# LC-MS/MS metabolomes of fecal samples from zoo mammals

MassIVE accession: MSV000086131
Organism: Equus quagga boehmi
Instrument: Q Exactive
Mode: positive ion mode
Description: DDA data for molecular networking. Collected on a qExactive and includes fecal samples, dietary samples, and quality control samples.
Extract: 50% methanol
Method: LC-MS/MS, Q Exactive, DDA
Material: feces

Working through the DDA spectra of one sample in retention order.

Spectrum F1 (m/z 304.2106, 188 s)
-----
55.0546 / 12
81.0698 / 18
84.0807 / 33 C5H10N+
100.0756 / 63 C5H10NO+
101.0596 / 74 C5H9O2+
112.0756 / 124 C6H10NO+
118.0862 / 16
130.0861 / 156 C6H12NO2+
133.1010 / 27 C10H13+
151.1116 / 115 C10H15O+
168.1381 / 57 C10H18NO+
186.1487 / 49 C10H20NO2+
204.1589 / 13
222.1853 / 13
250.1797 / 247 C15H24NO2+
268.1901 / 49 C15H26NO3+
286.2007 / 555 C15H28NO4+
304.2112 / 1000 C15H30NO5+ precursor
-----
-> Likely formula C15H29NO5 ([M+H]+, ion C15H30NO5+). Confidence 0.99.

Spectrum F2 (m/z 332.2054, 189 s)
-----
100.0393 / 25
100.0756 / 33
101.0596 / 39
128.0342 / 98 C5H6NO3+
137.0961 / 22
140.0706 / 26
146.0447 / 228 C5H8NO4+
172.1331 / 38
190.0500 / 42
236.1641 / 71 C14H22NO2+
271.1731 / 21
272.1852 / 1000 C14H26NO4+
332.2063 / 587 C16H30NO6+ precursor
-----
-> Likely formula C16H29NO6 ([M+H]+, ion C16H30NO6+). Confidence 0.97.

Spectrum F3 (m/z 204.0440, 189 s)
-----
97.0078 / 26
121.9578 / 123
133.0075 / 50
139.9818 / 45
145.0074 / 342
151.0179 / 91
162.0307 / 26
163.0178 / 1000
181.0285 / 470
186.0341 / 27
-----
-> No confident match or formula.

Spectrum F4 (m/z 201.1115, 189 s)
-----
57.0338 / 184 C3H5O+
67.0545 / 32
69.0699 / 40 C5H9+
81.0698 / 56 C6H9+
91.0541 / 55 C7H7+
93.0697 / 71 C7H9+
95.0854 / 143 C7H11+
101.0233 / 133 C4H5O3+
105.0697 / 59 C8H9+
109.0647 / 170 C7H9O+
109.1011 / 122 C8H13+
115.0865 / 48
119.0855 / 730 C9H11+
123.0805 / 83 C8H11O+
127.0753 / 1000 C7H11O2+
128.9506 / 84
137.0960 / 906 C9H13O+
139.1118 / 30
146.9612 / 55
147.0804 / 72 C10H11O+
153.0908 / 122 C9H13O2+
155.1069 / 62 C9H15O2+
160.0350 / 53
161.0293 / 75
165.0909 / 229 C10H13O2+
165.1386 / 48
177.9564 / 29
183.1015 / 687 C10H15O3+
183.1494 / 107
184.1328 / 72
201.1116 / 511 C10H17O4+ precursor
-----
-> Composition C10H17O4+; not identified further. Confidence 1.00.

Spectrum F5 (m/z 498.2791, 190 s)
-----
70.0654 / 14 C4H8N+
84.0810 / 13 C5H10N+
86.0963 / 13 C5H12N+
110.0714 / 80 C5H8N3+
112.0870 / 16 C5H10N3+
144.0426 / 10
146.0598 / 24 C9H8NO+
156.0766 / 177 C6H10N3O2+
285.1843 / 13 C19H25O2+
313.1164 / 42 C14H19NO7+•
313.8705 / 12
357.1077 / 12
434.2653 / 17 C23H36N3O5+
452.2745 / 307 C23H38N3O6+
454.2905 / 65 C23H40N3O6+
480.2696 / 134 C24H38N3O7+
498.2805 / 1000 C24H40N3O8+ precursor
-----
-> Best ion formula, uncertain: C24H40N3O8+. Class: Carboxylic acids and derivatives. Confidence 0.77.

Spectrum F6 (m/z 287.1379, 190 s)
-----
100.0757 / 32
130.0650 / 122 C9H8N+
140.0705 / 39
142.0862 / 615 C7H12NO2+
199.1227 / 416 C13H15N2+
222.9925 / 22
227.1176 / 1000 C14H15N2O+
241.0853 / 84 C15H13O3+
287.1384 / 200 C16H19N2O3+ precursor
-----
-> Likely formula C16H18N2O3 ([M+H]+, ion C16H19N2O3+). Confidence 0.98.

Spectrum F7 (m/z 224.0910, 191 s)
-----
58.0648 / 38
60.0804 / 30
93.0699 / 56 C7H9+
101.0597 / 23
113.9636 / 70
121.0647 / 59 C8H9O+
122.0599 / 398 C7H8NO+
123.0550 / 37
124.0393 / 68 C6H6NO2+
131.9743 / 37
141.9208 / 71
141.9585 / 107
155.9747 / 46
156.9828 / 24
159.9316 / 35
159.9690 / 96
164.0704 / 773 C9H10NO2+
165.0546 / 165 C9H9O3+
177.9563 / 23
182.0810 / 1000 C9H12NO3+
188.0706 / 26
200.9724 / 25
206.0809 / 50 C11H12NO3+
224.0925 / 37 C11H14NO4+ precursor
-----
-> Likely formula C11H13NO4 ([M+H]+, ion C11H14NO4+). Class: Phenylpropanoic acids. Confidence 0.93.
Candidates for C11H13NO4 [M+H]+, with the chance of each: 3-(3-acetamido-4-hydroxyphenyl)propanoic acid, CC(=O)Nc1cc(CCC(=O)O)ccc1O (0.25); other (0.75)

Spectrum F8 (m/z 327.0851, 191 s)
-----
107.0489 / 28
123.0440 / 28
137.0235 / 30
145.0649 / 24
189.0548 / 21
219.0807 / 35
226.0621 / 24
227.0694 / 34
237.0907 / 45 C16H13O2+
247.0746 / 22
253.0856 / 119 C16H13O3+
254.0807 / 119
263.0699 / 835 C17H11O3+
265.0853 / 95 C17H13O3+
279.0651 / 60 C17H11O4+
281.0805 / 1000 C17H13O4+
291.0645 / 62 C18H11O4+
309.0749 / 228 C18H13O5+
327.0844 / 334 C18H15O6+ precursor
-----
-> Likely formula C18H14O6 ([M+H]+, ion C18H15O6+). Confidence 0.75.
